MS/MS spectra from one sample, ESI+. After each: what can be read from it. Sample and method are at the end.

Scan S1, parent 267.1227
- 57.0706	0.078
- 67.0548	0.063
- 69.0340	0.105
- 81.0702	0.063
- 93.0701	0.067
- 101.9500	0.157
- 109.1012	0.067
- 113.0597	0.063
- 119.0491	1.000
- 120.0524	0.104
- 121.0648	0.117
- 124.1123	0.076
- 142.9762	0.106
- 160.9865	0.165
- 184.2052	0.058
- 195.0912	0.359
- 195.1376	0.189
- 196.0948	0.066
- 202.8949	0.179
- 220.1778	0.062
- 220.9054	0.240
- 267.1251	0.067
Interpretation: Main product ions: 195.1376 C12H19O2+, 121.0648 C8H9O+, 119.0491 C8H7O+. C14H19O5+; most likely C14H18O5 as [M+H]+. No structure assigned. Elutes at 2450 s.

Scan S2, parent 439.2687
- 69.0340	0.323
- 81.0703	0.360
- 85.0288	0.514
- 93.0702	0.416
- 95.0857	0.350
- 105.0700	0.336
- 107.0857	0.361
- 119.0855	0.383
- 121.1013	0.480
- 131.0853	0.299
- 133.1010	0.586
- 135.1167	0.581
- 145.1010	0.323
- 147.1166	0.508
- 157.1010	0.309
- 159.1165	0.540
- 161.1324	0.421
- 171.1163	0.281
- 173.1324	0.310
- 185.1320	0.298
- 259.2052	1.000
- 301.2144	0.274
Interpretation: Assigned ions: 259.2052 C18H27O+, 159.1165 C12H15+, 135.1167 C10H15+, 133.1010 C10H13+. Ion formula C24H39O7+; adduct and structure open. Elutes at 2460 s.

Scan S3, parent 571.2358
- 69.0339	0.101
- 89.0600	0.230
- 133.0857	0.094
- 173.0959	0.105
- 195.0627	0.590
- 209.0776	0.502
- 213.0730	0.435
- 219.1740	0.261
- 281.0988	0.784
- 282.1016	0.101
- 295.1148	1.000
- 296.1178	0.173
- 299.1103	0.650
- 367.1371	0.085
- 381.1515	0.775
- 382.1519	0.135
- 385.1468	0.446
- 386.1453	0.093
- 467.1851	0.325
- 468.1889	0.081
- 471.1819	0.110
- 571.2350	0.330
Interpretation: C25H40NaO13+; most likely C25H40O13 as [M+Na]+. No structure assigned. Likely class: Carboxylic acids and derivatives. Elutes at 2461 s.
Candidates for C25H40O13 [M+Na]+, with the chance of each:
  COC(=O)CC(C)OC(=O)CC(C)OC(=O)CC(C)OC(=O)CC(C)OC(=O)CC(C)OC(=O)CC(C)O (in silico) (0.18)
  CCC(O)C(=O)OC(CC)C(=O)OC(CC)C(=O)OC(CC)C(=O)OC(CC)C(=O)OC(CC)C(=O)OC (0.04)
  not listed (0.78)

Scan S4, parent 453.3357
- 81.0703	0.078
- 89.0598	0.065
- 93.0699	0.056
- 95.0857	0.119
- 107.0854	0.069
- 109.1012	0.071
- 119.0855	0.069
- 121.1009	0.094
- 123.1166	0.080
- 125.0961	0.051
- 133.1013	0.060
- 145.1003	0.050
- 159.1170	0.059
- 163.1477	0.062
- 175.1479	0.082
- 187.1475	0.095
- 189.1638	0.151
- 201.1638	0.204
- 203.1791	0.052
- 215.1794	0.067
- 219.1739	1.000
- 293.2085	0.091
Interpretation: Peaks explained: 219.1739 C15H23O+, 201.1638 C15H21+, 189.1638 C14H21+, 187.1475 C14H19+, 121.1009 C9H13+, 95.0857 C7H11+. Ion formula C30H45O3+; adduct and structure open. Elutes at 2466 s.

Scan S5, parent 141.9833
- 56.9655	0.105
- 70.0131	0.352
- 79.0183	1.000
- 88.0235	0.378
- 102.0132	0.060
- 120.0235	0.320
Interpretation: Unassigned. Elutes at 2468 s.

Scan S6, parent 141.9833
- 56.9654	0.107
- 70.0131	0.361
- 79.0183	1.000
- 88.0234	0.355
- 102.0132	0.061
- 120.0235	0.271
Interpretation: No confident match or formula. Elutes at 2480 s.

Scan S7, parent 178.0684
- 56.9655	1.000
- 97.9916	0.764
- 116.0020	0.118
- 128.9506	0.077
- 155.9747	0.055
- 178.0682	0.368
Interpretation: No confident match or formula. Elutes at 2489 s.

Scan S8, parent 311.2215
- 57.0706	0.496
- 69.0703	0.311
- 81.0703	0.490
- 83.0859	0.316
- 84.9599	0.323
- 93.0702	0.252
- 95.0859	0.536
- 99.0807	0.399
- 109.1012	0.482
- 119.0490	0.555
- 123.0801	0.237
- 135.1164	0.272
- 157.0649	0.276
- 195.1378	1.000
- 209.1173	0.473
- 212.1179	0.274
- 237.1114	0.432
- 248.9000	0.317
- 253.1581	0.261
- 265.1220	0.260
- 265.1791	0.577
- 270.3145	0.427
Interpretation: Main product ions: 265.1791 C16H25O3+, 195.1378 C12H19O2+, 119.0490 C8H7O+, 95.0859 C7H11+. Ion formula C18H31O4+; adduct and structure open. Elutes at 2495 s.

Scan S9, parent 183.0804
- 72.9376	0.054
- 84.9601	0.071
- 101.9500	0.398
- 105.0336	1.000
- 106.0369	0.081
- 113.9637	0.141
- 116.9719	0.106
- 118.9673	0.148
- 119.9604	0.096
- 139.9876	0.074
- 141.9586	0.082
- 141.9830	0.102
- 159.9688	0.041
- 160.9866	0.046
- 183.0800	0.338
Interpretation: C13H11O+; most likely C13H10O as [M+H]+. No structure assigned. Elutes at 2500 s.
Candidates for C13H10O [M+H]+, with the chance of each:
  Benzophenone, O=C(c1ccccc1)c1ccccc1 (0.34)
  not listed (0.66)

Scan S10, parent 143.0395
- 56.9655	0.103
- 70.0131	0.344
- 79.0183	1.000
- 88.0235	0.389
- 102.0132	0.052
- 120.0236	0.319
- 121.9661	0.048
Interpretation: Unassigned. Elutes at 2506 s.

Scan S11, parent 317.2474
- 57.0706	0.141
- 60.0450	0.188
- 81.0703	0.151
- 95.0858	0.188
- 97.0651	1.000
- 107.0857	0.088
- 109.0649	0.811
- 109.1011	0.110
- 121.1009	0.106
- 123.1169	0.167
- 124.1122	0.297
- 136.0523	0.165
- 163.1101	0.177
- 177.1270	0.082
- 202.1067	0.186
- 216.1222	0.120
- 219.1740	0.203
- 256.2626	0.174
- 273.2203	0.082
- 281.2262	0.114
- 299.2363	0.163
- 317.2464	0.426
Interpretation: Fragment formulas: 219.1740 C15H23O+, 109.0649 C7H9O+, 97.0651 C6H9O+. C21H33O2+; most likely C21H32O2 as [M+H]+. No structure assigned. Elutes at 2512 s.
Candidates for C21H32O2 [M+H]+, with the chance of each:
  20-hydroxypregn-4-en-3-one, CC(O)C1CCC2C3CCC4=CC(=O)CCC4(C)C3CCC12C (0.09)
  Calusterone, CC1CC2=CC(=O)CCC2(C)C2CCC3(C)C(CCC3(C)O)C12 (0.07)
  not listed (0.84)

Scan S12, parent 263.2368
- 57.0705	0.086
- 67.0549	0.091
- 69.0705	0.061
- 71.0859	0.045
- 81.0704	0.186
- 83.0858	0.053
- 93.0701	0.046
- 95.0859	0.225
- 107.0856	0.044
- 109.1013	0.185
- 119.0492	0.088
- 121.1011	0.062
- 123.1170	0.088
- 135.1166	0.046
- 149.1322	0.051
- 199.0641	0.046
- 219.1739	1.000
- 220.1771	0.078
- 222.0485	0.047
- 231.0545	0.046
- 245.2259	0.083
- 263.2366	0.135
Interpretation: Assigned ions: 219.1739 C15H23O+, 109.1013 C8H13+, 95.0859 C7H11+, 81.0704 C6H9+. Ion formula C18H31O+; adduct and structure open. Elutes at 2521 s.

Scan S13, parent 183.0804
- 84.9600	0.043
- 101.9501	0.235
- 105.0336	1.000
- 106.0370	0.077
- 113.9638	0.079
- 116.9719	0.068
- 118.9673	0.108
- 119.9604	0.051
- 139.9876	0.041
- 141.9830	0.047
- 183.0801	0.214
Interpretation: C13H11O+; most likely C13H10O as [M+H]+. No structure assigned. Elutes at 2532 s.
Candidates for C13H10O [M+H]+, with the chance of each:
  Benzophenone, O=C(c1ccccc1)c1ccccc1 (0.35)
  not listed (0.65)

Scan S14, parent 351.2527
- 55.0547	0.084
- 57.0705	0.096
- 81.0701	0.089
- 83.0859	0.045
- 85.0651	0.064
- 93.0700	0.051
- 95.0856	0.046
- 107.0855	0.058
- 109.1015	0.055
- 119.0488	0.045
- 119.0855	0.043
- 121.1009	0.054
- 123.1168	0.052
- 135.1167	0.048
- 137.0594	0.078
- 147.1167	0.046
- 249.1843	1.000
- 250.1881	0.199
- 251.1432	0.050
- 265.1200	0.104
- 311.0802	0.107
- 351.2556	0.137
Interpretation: Fragments: 249.1843 C16H25O2+, 137.0594 C8H9O2+, 85.0651 C5H9O+, 81.0701 C6H9+, 57.0705 C4H9+, 55.0547 C4H7+. C21H35O4+; most likely C21H34O4 as [M+H]+. No structure assigned. Elutes at 2532 s.

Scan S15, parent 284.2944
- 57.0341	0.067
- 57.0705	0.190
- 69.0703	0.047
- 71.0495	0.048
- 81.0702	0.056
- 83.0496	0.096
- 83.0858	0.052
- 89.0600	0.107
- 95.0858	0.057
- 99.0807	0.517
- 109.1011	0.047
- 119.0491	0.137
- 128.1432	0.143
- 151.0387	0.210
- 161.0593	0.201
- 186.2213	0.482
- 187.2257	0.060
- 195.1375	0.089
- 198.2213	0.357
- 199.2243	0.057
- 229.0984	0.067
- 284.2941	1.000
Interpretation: Peaks explained: 186.2213 C12H28N+, 99.0807 C6H11O+. C18H38NO+; most likely C18H37NO as [M+H]+. No structure assigned. Elutes at 2554 s.

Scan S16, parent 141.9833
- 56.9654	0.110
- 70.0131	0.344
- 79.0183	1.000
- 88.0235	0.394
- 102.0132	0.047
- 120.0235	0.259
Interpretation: No confident match or formula. Elutes at 2557 s.

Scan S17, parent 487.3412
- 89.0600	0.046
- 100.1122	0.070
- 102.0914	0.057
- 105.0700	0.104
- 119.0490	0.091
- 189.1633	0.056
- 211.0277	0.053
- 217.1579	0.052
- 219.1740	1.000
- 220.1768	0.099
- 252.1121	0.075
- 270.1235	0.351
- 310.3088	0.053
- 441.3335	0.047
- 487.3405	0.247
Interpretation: Main product ions: 219.1740 C15H23O+, 189.1633 C14H21+, 119.0490 C8H7O+, 105.0700 C8H9+. Ion formula C30H47O5+; adduct and structure open. Elutes at 2559 s.

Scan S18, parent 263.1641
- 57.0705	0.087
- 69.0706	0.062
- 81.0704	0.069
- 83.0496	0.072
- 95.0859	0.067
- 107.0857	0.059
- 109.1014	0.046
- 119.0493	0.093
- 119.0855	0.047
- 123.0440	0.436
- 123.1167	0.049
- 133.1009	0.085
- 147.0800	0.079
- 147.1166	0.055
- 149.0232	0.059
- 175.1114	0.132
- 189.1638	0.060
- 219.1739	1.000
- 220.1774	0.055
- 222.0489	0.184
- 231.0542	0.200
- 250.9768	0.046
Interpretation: Assigned ions: 219.1739 C15H23O+, 175.1114 C12H15O+, 123.0440 C7H7O2+. Ion formula C16H23O3+; adduct and structure open. Elutes at 2567 s.

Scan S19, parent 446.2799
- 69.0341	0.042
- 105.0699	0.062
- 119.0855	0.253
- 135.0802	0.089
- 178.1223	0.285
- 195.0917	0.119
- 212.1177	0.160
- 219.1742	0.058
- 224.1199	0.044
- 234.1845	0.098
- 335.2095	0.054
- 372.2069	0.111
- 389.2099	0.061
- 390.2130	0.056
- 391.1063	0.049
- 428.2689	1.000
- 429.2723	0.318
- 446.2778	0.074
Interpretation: Ion formula C28H36N3O2+; adduct and structure open. Elutes at 2575 s.

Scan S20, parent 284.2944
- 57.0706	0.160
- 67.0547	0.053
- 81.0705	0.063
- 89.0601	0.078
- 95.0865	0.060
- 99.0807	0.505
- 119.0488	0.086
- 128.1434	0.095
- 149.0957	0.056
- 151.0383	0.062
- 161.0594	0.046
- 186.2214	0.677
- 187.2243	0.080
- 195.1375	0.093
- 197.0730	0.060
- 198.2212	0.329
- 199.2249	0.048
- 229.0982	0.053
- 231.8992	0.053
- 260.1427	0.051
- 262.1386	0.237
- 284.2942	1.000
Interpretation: Fragment formulas: 198.2212 C13H28N+, 186.2214 C12H28N+, 99.0807 C6H11O+, 57.0706 C4H9+. C18H38NO+; most likely C18H37NO as [M+H]+. No structure assigned. Elutes at 2575 s.

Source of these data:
Organism or sample type: Nelumbo nucifera
Instrument: Q Exactive
Study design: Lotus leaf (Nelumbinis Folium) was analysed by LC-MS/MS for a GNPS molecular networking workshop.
Sample metadata: material: leaf; method: Q Exactive
Dataset: Workshop molecular network
